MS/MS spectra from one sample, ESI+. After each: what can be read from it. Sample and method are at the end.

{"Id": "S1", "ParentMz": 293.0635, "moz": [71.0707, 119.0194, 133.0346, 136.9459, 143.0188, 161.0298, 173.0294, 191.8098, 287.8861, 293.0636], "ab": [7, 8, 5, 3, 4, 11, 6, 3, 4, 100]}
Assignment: Not annotated. Collision energy 27.5.

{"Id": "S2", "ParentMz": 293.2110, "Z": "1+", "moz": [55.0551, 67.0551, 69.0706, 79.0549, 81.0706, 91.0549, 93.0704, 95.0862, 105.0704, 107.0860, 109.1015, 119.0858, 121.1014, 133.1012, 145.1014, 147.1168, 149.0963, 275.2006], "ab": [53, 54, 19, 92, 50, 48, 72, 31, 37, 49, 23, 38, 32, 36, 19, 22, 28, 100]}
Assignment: Ion formula C18H29O3+; adduct and structure open. Likely class: Fatty Acyls. Estimated probability 1.00. Collision energy 27.5.
Peak formulas, by exact mass: 55.0551 C4H7+; 67.0551 C5H7+; 69.0706 C5H9+; 79.0549 C6H7+; 81.0706 C6H9+; 91.0549 C7H7+; 93.0704 C7H9+; 95.0862 C7H11+; 105.0704 C8H9+; 107.0860 C8H11+; 109.1015 C8H13+; 119.0858 C9H11+; 121.1014 C9H13+; 133.1012 C10H13+; 145.1014 C11H13+; 147.1168 C11H15+; 149.0963 C10H13O+; 275.2006 C18H27O2+

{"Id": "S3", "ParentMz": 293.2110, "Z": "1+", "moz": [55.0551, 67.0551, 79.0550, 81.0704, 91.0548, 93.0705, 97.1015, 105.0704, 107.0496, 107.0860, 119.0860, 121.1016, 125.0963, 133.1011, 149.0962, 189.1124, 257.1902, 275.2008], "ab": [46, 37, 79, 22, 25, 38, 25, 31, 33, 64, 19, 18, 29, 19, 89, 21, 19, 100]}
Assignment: Ion formula C18H29O3+; adduct and structure open. Likely class: Fatty Acyls. Estimated probability 1.00. Collision energy 27.5.
Peak formulas, by exact mass: 55.0551 C4H7+; 67.0551 C5H7+; 79.0550 C6H7+; 81.0704 C6H9+; 91.0548 C7H7+; 93.0705 C7H9+; 97.1015 C7H13+; 105.0704 C8H9+; 107.0496 C7H7O+; 107.0860 C8H11+; 119.0860 C9H11+; 121.1016 C9H13+; 125.0963 C8H13O+; 133.1011 C10H13+; 149.0962 C10H13O+; 257.1902 C18H25O+; 275.2008 C18H27O2+

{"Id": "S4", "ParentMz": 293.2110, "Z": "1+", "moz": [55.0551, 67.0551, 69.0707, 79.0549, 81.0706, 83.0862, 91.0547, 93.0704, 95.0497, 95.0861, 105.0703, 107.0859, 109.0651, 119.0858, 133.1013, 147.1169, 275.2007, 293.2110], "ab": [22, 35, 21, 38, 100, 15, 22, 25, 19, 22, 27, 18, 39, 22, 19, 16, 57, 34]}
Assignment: Ion formula C18H29O3+; adduct and structure open. Likely class: Fatty Acyls. Estimated probability 1.00. Collision energy 27.5.
Peak formulas, by exact mass: 55.0551 C4H7+; 67.0551 C5H7+; 69.0707 C5H9+; 79.0549 C6H7+; 81.0706 C6H9+; 83.0862 C6H11+; 91.0547 C7H7+; 93.0704 C7H9+; 95.0497 C6H7O+; 95.0861 C7H11+; 105.0703 C8H9+; 107.0859 C8H11+; 109.0651 C7H9O+; 119.0858 C9H11+; 133.1013 C10H13+; 147.1169 C11H15+; 275.2007 C18H27O2+; 293.2110 C18H29O3+ precursor

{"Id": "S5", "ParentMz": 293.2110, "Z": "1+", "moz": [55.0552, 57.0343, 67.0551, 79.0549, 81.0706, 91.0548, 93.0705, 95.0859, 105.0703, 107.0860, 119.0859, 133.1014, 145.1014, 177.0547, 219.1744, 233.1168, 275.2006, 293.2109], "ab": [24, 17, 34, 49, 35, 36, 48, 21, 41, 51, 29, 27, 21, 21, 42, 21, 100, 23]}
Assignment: C18H29O3+; most likely C18H28O3 as [M+H]+. No structure assigned. Estimated probability 0.80. Collision energy 27.5.
Peak formulas, by exact mass: 55.0552 C4H7+; 57.0343 C3H5O+; 67.0551 C5H7+; 79.0549 C6H7+; 81.0706 C6H9+; 91.0548 C7H7+; 93.0705 C7H9+; 95.0859 C7H11+; 105.0703 C8H9+; 107.0860 C8H11+; 119.0859 C9H11+; 133.1014 C10H13+; 145.1014 C11H13+; 219.1744 C15H23O+; 275.2006 C18H27O2+; 293.2109 C18H29O3+ precursor

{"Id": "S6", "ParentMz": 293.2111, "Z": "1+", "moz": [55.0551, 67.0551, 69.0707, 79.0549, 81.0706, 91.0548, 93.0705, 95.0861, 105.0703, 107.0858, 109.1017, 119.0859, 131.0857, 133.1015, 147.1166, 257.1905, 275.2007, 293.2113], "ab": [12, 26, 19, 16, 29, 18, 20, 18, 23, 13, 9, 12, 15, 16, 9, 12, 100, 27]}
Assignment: C18H29O3+; most likely C18H28O3 as [M+H]+. No structure assigned. Likely class: Fatty Acyls. Estimated probability 0.82. Collision energy 27.5.
Peak formulas, by exact mass: 55.0551 C4H7+; 67.0551 C5H7+; 69.0707 C5H9+; 79.0549 C6H7+; 81.0706 C6H9+; 91.0548 C7H7+; 93.0705 C7H9+; 95.0861 C7H11+; 105.0703 C8H9+; 107.0858 C8H11+; 109.1017 C8H13+; 119.0859 C9H11+; 131.0857 C10H11+; 133.1015 C10H13+; 147.1166 C11H15+; 257.1905 C18H25O+; 275.2007 C18H27O2+; 293.2113 C18H29O3+ precursor

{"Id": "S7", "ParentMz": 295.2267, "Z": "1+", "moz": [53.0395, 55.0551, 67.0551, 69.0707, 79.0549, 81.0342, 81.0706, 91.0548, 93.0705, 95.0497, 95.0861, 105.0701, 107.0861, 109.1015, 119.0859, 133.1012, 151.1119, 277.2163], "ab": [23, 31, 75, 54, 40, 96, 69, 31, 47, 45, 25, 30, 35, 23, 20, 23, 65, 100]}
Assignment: Ion formula C18H31O3+; adduct and structure open. Estimated probability 1.00. Collision energy 27.5.
Peak formulas, by exact mass: 53.0395 C4H5+; 55.0551 C4H7+; 67.0551 C5H7+; 69.0707 C5H9+; 79.0549 C6H7+; 81.0342 C5H5O+; 81.0706 C6H9+; 91.0548 C7H7+; 93.0705 C7H9+; 95.0497 C6H7O+; 95.0861 C7H11+; 105.0701 C8H9+; 107.0861 C8H11+; 109.1015 C8H13+; 119.0859 C9H11+; 133.1012 C10H13+; 151.1119 C10H15O+; 277.2163 C18H29O2+

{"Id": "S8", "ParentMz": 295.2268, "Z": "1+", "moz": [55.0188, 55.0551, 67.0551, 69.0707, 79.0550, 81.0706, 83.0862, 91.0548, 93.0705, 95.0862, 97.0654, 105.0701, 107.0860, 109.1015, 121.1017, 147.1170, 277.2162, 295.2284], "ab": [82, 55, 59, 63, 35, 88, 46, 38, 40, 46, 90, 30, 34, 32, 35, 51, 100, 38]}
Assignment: C18H31O3+; most likely C18H30O3 as [M+H]+. No structure assigned. Estimated probability 0.74. Collision energy 27.5.
Peak formulas, by exact mass: 55.0188 C3H3O+; 55.0551 C4H7+; 67.0551 C5H7+; 69.0707 C5H9+; 79.0550 C6H7+; 81.0706 C6H9+; 83.0862 C6H11+; 91.0548 C7H7+; 93.0705 C7H9+; 95.0862 C7H11+; 97.0654 C6H9O+; 105.0701 C8H9+; 107.0860 C8H11+; 109.1015 C8H13+; 121.1017 C9H13+; 147.1170 C11H15+; 277.2162 C18H29O2+; 295.2284 C18H31O3+ precursor

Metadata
Study organism: Raphanus sativus
Mass spectrometer: Q Exactive
Data set: Reference metabolome of Raphanus sativus, several tissues, redundant spectra removed
